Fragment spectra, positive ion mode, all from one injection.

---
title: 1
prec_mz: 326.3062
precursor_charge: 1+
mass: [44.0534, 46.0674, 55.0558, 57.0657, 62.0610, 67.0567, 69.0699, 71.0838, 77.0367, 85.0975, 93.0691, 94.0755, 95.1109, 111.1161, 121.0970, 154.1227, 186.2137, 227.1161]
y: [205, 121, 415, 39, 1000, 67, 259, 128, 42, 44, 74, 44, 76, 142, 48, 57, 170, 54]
assignment: [null, null, null, null, "C2H8NO+", null, "C5H9+", null, null, null, "C7H9+", null, null, "C8H15+", null, "C9H16NO+", null, null]
Lipid: NAE 18:1 (C20H39NO2, [M+H]+). tR 145 s.

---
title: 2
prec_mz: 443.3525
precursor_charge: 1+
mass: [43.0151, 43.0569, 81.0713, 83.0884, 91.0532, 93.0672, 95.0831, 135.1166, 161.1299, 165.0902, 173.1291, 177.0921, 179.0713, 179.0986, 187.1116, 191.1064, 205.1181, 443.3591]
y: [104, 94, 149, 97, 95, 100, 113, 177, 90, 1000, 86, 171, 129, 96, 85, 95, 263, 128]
assignment: [null, null, null, null, "C7H7+", null, null, "C10H15+", null, "C10H13O2+", null, null, null, null, "C13H15O+", "C12H15O2+", null, null]
Ion formula C29H47O3+; adduct and structure open. tR 173 s.
Chance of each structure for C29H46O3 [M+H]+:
14% CC(C)=CCCC(C)=CCCC(C)=CCCC(C)(O)CCc1c(C)c(O)c(C)c(C)c1O
6% CC(C)=CCCC(C)=CCCC(C)=CCCC(C)(O)CCc1c(C)c(C)c(O)c(O)c1C
80% not listed

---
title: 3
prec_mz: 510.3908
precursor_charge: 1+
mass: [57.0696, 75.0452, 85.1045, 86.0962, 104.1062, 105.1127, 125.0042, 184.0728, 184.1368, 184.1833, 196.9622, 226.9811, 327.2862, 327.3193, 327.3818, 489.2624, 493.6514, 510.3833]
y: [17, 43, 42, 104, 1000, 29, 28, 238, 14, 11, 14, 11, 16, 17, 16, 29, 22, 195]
assignment: ["C4H9+", null, null, "C5H12N+", "C5H14NO+", null, null, "C5H15NO4P+", null, null, null, null, null, null, null, null, null, null]
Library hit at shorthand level: LPC O-18:0 | C26H56NO6P | [M+H]+. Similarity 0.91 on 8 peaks. tR 160 s.

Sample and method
Organism: Canis lupus familiaris
Study design: Primary metabolites were profiled in dog gastrointestinal tract contents from four sites: duodenum, ileum, colon and rectum. Samples came from six dogs euthanized for unrelated reasons.
Method: LC-QTOF CSH column, positive mode, MS/MS
Material: colon contents (pooled)
Data set: Metabolomics Workbench ST000328 - GNPS - Primary metabolites at different points along dog gastrointestinal tract (CSH chromatography)
Tags: Metabolomics Workbench, ST000328, Metabolomics
Accession: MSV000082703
